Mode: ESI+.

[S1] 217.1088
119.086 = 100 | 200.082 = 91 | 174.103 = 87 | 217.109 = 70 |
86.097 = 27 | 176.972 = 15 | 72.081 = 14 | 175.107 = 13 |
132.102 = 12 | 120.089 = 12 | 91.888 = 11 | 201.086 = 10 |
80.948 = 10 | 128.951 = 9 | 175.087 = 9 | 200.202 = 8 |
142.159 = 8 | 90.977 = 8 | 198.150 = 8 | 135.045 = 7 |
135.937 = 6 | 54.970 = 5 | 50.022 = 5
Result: C11H13N4O+; most likely C11H12N4O as [M+H]+. No structure assigned. RT = 3.5 min.
Fragment ions: 217.109: C11H13N4O+ precursor | 200.082: C11H10N3O+ | 175.087: C10H11N2O+ | 174.103: C10H12N3+ | 119.086: C9H11+

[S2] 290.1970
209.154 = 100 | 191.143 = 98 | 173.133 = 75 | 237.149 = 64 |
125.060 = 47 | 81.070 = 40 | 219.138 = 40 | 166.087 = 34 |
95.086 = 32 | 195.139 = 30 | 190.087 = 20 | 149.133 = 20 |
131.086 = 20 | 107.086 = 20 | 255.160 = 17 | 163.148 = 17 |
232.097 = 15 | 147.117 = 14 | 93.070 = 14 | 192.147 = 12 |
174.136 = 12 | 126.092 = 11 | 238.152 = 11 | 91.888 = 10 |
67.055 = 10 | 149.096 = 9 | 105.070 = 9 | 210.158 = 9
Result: C14H28NO5+; most likely C14H24O5 as [M+NH4]+. No structure assigned. RT = 3.5 min.
Fragment ions: 255.160: C14H23O4+ | 237.149: C14H21O3+ | 219.138: C14H19O2+ | 209.154: C13H21O2+ | 195.139: C12H19O2+ | 191.143: C13H19O+ | 173.133: C13H17+ | 163.148: C12H19+ | 149.133: C11H17+ | 149.096: C10H13O+ | 147.117: C11H15+ | 131.086: C10H11+ | 125.060: C7H9O2+ | 107.086: C8H11+ | 105.070: C8H9+ | 95.086: C7H11+ | 93.070: C7H9+ | 81.070: C6H9+ | 67.055: C5H7+

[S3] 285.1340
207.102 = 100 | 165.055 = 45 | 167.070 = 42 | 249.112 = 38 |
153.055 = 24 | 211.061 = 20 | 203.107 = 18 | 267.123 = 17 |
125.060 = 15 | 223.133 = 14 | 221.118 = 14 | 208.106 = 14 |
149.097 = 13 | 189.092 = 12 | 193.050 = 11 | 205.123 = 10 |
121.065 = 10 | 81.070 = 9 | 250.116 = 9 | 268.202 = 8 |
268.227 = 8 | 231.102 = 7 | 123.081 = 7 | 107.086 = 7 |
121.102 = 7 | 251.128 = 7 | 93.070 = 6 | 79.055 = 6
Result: C14H21O6+; most likely C14H20O6 as [M+H]+. No structure assigned. RT = 3.3 min.
Ranked candidates for C14H20O6 [M+H]+: 0.21 Cc1c(CCCC(C)O)oc(CCC(=O)O)c1C(=O)O | 0.79 none of these
Fragment ions: 267.123: C14H19O5+ | 249.112: C14H17O4+ | 231.102: C14H15O3+ | 223.133: C13H19O3+ | 221.118: C13H17O3+ | 211.061: C10H11O5+ | 207.102: C12H15O3+ | 205.123: C13H17O2+ | 203.107: C13H15O2+ | 189.092: C12H13O2+ | 167.070: C9H11O3+ | 165.055: C9H9O3+ | 153.055: C8H9O3+ | 149.097: C10H13O+ | 125.060: C7H9O2+ | 123.081: C8H11O+ | 121.102: C9H13+ | 121.065: C8H9O+ | 107.086: C8H11+ | 93.070: C7H9+ | 81.070: C6H9+ | 79.055: C6H7+

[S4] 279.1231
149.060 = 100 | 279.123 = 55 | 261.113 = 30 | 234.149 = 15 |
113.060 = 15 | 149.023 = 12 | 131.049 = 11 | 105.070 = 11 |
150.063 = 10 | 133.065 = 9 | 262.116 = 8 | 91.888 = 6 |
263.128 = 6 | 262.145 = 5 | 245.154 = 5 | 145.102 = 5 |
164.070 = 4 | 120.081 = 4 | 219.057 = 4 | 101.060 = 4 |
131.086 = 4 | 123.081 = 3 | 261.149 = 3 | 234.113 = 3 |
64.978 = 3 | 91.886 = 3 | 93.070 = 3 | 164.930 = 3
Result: Composition C15H19O5+; not identified further. RT = 3.5 min.
Fragment ions: 279.123: C15H19O5+ precursor | 261.113: C15H17O4+ | 149.060: C9H9O2+ | 149.023: C8H5O3+ | 145.102: C11H13+ | 133.065: C9H9O+ | 131.049: C9H7O+ | 113.060: C6H9O2+ | 105.070: C8H9+

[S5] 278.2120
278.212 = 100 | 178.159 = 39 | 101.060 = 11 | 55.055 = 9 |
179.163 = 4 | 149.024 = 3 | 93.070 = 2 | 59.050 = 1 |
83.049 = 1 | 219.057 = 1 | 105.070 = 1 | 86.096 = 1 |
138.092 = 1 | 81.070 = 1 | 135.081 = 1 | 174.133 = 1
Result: Composition C17H28NO2+; not identified further. RT = 3.2 min.
Fragment ions: 278.212: C17H28NO2+ precursor | 178.159: C12H20N+ | 101.060: C5H9O2+ | 55.055: C4H7+

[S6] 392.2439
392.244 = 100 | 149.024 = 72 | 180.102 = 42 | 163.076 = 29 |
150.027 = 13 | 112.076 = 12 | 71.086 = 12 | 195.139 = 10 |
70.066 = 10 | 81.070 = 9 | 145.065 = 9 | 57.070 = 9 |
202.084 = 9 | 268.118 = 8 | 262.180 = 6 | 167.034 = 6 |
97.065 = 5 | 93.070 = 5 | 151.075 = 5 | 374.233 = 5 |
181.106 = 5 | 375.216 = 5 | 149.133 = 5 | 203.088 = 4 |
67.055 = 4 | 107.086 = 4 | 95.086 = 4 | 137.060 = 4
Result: Composition C22H34NO5+; not identified further. RT = 3.3 min.
Fragment ions: 392.244: C22H34NO5+ precursor | 374.233: C22H32NO4+ | 268.118: C13H18NO5+ | 262.180: C16H24NO2+ | 195.139: C12H19O2+ | 180.102: C10H14NO2+ | 167.034: C8H7O4+ | 163.076: C10H11O2+ | 151.075: C9H11O2+ | 149.133: C11H17+ | 149.024: C8H5O3+ | 145.065: C10H9O+ | 137.060: C8H9O2+ | 112.076: C6H10NO+ | 107.086: C8H11+ | 97.065: C6H9O+ | 95.086: C7H11+ | 93.070: C7H9+ | 81.070: C6H9+ | 71.086: C5H11+ | 70.066: C4H8N+ | 67.055: C5H7+ | 57.070: C4H9+

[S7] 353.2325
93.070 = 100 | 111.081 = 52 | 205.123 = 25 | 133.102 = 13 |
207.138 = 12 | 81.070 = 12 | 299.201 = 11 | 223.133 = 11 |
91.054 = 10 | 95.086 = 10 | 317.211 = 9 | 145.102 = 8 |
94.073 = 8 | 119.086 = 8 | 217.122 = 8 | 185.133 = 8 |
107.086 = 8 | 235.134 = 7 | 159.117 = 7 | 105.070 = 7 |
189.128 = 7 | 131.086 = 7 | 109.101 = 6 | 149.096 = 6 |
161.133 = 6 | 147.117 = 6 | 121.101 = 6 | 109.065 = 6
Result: Composition C20H33O5+; not identified further. RT = 3.3 min.
Fragment ions: 317.211: C20H29O3+ | 299.201: C20H27O2+ | 235.134: C14H19O3+ | 223.133: C13H19O3+ | 207.138: C13H19O2+ | 205.123: C13H17O2+ | 189.128: C13H17O+ | 185.133: C14H17+ | 161.133: C12H17+ | 159.117: C12H15+ | 149.096: C10H13O+ | 147.117: C11H15+ | 145.102: C11H13+ | 133.102: C10H13+ | 131.086: C10H11+ | 121.101: C9H13+ | 119.086: C9H11+ | 111.081: C7H11O+ | 109.101: C8H13+ | 109.065: C7H9O+ | 107.086: C8H11+ | 105.070: C8H9+ | 95.086: C7H11+ | 93.070: C7H9+ | 91.054: C7H7+ | 81.070: C6H9+

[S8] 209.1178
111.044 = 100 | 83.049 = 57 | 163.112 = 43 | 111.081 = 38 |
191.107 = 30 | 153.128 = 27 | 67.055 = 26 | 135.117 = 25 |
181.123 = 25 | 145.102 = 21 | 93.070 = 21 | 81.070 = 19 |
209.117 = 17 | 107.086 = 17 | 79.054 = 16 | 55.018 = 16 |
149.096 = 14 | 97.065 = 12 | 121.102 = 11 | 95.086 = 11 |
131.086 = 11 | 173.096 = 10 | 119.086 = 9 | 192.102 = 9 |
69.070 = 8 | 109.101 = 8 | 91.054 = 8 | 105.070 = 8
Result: Composition C12H17O3+; not identified further. May be an in-source fragment. RT = 3.2 min.
Fragment ions: 209.117: C12H17O3+ precursor | 191.107: C12H15O2+ | 181.123: C11H17O2+ | 173.096: C12H13O+ | 163.112: C11H15O+ | 153.128: C10H17O+ | 149.096: C10H13O+ | 145.102: C11H13+ | 135.117: C10H15+ | 131.086: C10H11+ | 121.102: C9H13+ | 119.086: C9H11+ | 111.081: C7H11O+ | 111.044: C6H7O2+ | 109.101: C8H13+ | 107.086: C8H11+ | 105.070: C8H9+ | 97.065: C6H9O+ | 95.086: C7H11+ | 93.070: C7H9+ | 91.054: C7H7+ | 83.049: C5H7O+ | 81.070: C6H9+ | 79.054: C6H7+ | 69.070: C5H9+ | 67.055: C5H7+ | 55.018: C3H3O+

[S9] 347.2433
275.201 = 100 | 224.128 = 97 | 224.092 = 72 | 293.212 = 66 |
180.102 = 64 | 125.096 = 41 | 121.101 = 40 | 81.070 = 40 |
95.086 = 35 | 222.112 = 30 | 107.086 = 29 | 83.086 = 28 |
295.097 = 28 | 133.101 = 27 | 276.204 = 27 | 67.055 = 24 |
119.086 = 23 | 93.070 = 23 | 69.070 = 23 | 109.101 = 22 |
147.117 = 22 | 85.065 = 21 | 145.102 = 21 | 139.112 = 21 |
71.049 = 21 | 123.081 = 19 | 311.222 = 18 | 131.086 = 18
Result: C18H35O6+; most likely C18H34O6 as [M+H]+. No structure assigned. RT = 3.3 min.
Fragment ions: 311.222: C18H31O4+ | 293.212: C18H29O3+ | 275.201: C18H27O2+ | 147.117: C11H15+ | 145.102: C11H13+ | 139.112: C9H15O+ | 133.101: C10H13+ | 131.086: C10H11+ | 125.096: C8H13O+ | 123.081: C8H11O+ | 121.101: C9H13+ | 119.086: C9H11+ | 109.101: C8H13+ | 107.086: C8H11+ | 95.086: C7H11+ | 93.070: C7H9+ | 85.065: C5H9O+ | 83.086: C6H11+ | 81.070: C6H9+ | 71.049: C4H7O+ | 69.070: C5H9+ | 67.055: C5H7+

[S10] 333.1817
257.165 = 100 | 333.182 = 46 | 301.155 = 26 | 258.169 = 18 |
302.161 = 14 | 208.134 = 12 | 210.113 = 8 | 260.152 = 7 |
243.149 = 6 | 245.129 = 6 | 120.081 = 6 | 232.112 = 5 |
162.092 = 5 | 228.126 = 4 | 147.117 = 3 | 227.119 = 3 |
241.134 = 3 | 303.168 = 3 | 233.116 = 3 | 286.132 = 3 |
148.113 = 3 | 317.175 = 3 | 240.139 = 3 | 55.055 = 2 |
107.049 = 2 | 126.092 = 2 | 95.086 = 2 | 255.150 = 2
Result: C18H25N2O4+; most likely C18H24N2O4 as [M+H]+. No structure assigned. RT = 3.5 min.
Fragment ions: 333.182: C18H25N2O4+ precursor | 301.155: C17H21N2O3+ | 257.165: C16H21N2O+ | 245.129: C14H17N2O2+ | 243.149: C15H19N2O+ | 232.112: C17H14N+ | 210.113: C11H16NO3+ | 208.134: C12H18NO2+ | 162.092: C10H12NO+ | 120.081: C8H10N+

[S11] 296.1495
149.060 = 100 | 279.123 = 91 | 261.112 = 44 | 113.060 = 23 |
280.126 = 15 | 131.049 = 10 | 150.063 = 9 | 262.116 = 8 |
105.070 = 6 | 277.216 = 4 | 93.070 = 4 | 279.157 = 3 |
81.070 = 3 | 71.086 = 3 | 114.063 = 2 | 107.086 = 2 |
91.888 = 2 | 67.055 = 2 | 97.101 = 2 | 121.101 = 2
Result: Composition C15H22NO5+; not identified further. RT = 3.5 min.
Fragment ions: 279.123: C15H19O5+ | 261.112: C15H17O4+ | 149.060: C9H9O2+ | 131.049: C9H7O+ | 113.060: C6H9O2+ | 105.070: C8H9+

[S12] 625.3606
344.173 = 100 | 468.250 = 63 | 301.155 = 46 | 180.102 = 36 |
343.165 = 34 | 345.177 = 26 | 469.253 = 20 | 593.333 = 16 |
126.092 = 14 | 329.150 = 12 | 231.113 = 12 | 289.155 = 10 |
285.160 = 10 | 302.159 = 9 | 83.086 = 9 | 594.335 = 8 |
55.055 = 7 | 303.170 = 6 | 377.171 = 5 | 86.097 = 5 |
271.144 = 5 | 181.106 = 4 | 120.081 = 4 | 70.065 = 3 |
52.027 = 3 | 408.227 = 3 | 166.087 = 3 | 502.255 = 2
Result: C34H49N4O7+; most likely C34H48N4O7 as [M+H]+. No structure assigned. Likely class: Tetrapyrroles and derivatives. RT = 3.4 min.
Fragment ions: 593.333: C33H45N4O6+ | 468.250: C26H34N3O5+ | 377.171: C19H25N2O6+ | 344.173: C19H24N2O4+• | 343.165: C19H23N2O4+ | 329.150: C18H21N2O4+ | 303.170: C17H23N2O3+ | 301.155: C17H21N2O3+ | 289.155: C16H21N2O3+ | 285.160: C17H21N2O2+ | 271.144: C16H19N2O2+ | 231.113: C13H15N2O2+ | 180.102: C10H14NO2+ | 126.092: C7H12NO+ | 86.097: C5H12N+ | 83.086: C6H11+ | 55.055: C4H7+

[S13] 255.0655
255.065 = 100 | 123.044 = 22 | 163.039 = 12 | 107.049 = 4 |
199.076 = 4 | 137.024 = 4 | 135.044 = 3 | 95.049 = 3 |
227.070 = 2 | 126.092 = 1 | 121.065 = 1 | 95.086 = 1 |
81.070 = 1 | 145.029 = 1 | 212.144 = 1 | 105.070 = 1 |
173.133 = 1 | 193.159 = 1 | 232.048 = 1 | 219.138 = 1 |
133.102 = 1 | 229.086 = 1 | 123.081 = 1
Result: Composition C15H11O4+; not identified further. RT = 3.4 min.
Fragment ions: 255.065: C15H11O4+ precursor | 227.070: C14H11O3+ | 199.076: C13H11O2+ | 163.039: C9H7O3+ | 137.024: C7H5O3+ | 135.044: C8H7O2+ | 123.044: C7H7O2+ | 107.049: C7H7O+

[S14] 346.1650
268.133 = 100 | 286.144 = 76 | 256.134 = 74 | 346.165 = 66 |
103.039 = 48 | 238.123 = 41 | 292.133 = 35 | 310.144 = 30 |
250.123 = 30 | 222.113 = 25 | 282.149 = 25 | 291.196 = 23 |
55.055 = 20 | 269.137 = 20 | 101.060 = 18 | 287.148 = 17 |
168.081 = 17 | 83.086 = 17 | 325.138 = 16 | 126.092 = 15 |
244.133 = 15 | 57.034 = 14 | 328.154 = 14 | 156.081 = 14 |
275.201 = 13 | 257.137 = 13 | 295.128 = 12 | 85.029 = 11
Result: C19H24NO5+; most likely C19H23NO5 as [M+H]+. No structure assigned. RT = 3.4 min.
Fragment ions: 346.165: C19H24NO5+ precursor | 328.154: C19H22NO4+ | 310.144: C19H20NO3+ | 292.133: C19H18NO2+ | 286.144: C17H20NO3+ | 282.149: C18H20NO2+ | 268.133: C17H18NO2+ | 256.134: C16H18NO2+ | 250.123: C17H16NO+ | 244.133: C15H18NO2+ | 238.123: C16H16NO+ | 222.113: C12H16NO3+ | 168.081: C12H10N+ | 156.081: C11H10N+ | 126.092: C7H12NO+ | 103.039: C4H7O3+ | 101.060: C5H9O2+ | 85.029: C4H5O2+ | 83.086: C6H11+ | 57.034: C3H5O+ | 55.055: C4H7+

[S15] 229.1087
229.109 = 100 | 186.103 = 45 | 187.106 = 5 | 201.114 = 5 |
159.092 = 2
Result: C12H13N4O+; most likely C12H12N4O as [M+H]+. No structure assigned. RT = 3.2 min.
Ranked candidates for C12H12N4O [M+H]+: 0.39 CC1(C)CC2(C)OC(=N)C1(C#N)C2(C#N)C#N | 0.61 none of these
Fragment ions: 229.109: C12H13N4O+ precursor | 201.114: C11H13N4+ | 186.103: C11H12N3+

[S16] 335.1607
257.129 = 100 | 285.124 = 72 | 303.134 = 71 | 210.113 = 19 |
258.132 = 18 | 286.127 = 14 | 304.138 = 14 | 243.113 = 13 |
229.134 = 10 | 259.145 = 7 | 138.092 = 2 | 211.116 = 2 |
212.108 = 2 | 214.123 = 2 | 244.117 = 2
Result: C17H23N2O5+; most likely C17H22N2O5 as [M+H]+. No structure assigned. RT = 3.2 min.
Fragment ions: 303.134: C16H19N2O4+ | 285.124: C16H17N2O3+ | 259.145: C15H19N2O2+ | 257.129: C15H17N2O2+ | 243.113: C14H15N2O2+ | 229.134: C14H17N2O+ | 210.113: C11H16NO3+

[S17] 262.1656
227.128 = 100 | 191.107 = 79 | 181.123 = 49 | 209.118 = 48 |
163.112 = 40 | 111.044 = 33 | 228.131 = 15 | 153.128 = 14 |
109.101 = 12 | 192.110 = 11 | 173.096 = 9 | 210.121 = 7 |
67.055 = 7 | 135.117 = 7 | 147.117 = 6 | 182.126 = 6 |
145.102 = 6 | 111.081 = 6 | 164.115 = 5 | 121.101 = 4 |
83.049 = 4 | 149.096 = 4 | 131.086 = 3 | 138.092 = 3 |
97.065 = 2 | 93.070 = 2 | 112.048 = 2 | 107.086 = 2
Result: C12H24NO5+; most likely C12H20O5 as [M+NH4]+. No structure assigned. RT = 3.2 min.
Ranked candidates for C12H20O5 [M+NH4]+: 0.30 4-Oxododecanedioic acid, O=C(O)CCCCCCCC(=O)CCC(=O)O | 0.04 6-Oxododecanedioic acid, O=C(O)CCCCCC(=O)CCCCC(=O)O | 0.66 none of these
Fragment ions: 227.128: C12H19O4+ | 209.118: C12H17O3+ | 191.107: C12H15O2+ | 181.123: C11H17O2+ | 173.096: C12H13O+ | 163.112: C11H15O+ | 153.128: C10H17O+ | 147.117: C11H15+ | 145.102: C11H13+ | 135.117: C10H15+ | 121.101: C9H13+ | 111.081: C7H11O+ | 111.044: C6H7O2+ | 109.101: C8H13+ | 67.055: C5H7+

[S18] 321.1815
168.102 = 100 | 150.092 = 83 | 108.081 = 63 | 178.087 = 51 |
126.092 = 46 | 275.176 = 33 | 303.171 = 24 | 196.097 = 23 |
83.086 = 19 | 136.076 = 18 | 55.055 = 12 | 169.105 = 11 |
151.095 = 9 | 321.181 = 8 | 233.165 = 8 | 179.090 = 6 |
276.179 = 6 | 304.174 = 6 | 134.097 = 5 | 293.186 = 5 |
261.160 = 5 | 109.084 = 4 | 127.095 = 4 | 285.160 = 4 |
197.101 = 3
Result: Composition C17H25N2O4+; not identified further. RT = 3.3 min.
Fragment ions: 321.181: C17H25N2O4+ precursor | 303.171: C17H23N2O3+ | 293.186: C16H25N2O3+ | 275.176: C16H23N2O2+ | 261.160: C15H21N2O2+ | 233.165: C14H21N2O+ | 196.097: C10H14NO3+ | 178.087: C10H12NO2+ | 168.102: C9H14NO2+ | 150.092: C9H12NO+ | 136.076: C8H10NO+ | 134.097: C9H12N+ | 126.092: C7H12NO+ | 108.081: C7H10N+ | 83.086: C6H11+ | 55.055: C4H7+

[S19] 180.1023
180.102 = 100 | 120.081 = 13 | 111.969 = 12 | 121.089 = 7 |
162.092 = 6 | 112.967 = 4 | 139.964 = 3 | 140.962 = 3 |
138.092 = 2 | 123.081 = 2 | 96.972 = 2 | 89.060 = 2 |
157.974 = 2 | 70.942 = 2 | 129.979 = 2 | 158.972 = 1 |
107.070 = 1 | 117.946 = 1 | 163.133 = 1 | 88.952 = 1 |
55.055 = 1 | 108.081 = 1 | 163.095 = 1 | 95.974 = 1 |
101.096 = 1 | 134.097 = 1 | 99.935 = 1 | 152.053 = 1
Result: Composition C10H14NO2+; not identified further. RT = 3.5 min.
Fragment ions: 180.102: C10H14NO2+ precursor | 162.092: C10H12NO+ | 138.092: C8H12NO+ | 134.097: C9H12N+ | 123.081: C8H11O+ | 121.089: C8H11N+• | 120.081: C8H10N+ | 108.081: C7H10N+ | 55.055: C4H7+

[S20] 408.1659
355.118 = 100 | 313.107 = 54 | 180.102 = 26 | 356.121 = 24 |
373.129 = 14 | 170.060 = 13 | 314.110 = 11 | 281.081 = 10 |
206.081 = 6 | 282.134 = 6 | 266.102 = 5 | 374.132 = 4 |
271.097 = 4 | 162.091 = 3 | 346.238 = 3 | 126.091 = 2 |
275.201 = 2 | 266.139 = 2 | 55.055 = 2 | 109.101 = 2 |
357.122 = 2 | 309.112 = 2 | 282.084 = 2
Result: Composition C20H26NO8+; not identified further. RT = 3.3 min.
Fragment ions: 373.129: C20H21O7+ | 355.118: C20H19O6+ | 313.107: C18H17O5+ | 282.134: C14H20NO5+ | 281.081: C17H13O4+ | 266.102: C13H16NO5+ | 206.081: C11H12NO3+ | 180.102: C10H14NO2+ | 170.060: C11H8NO+

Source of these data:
Organism: Homo sapiens
MS platform: Q Exactive
Study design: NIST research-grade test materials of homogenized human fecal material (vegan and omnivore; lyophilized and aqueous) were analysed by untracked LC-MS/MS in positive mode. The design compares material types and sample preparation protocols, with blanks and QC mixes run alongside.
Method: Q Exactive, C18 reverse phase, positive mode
Treatment: vegan diet
Material: feces
Material form: aqueous
Extract: methanol-water (1:1)
Data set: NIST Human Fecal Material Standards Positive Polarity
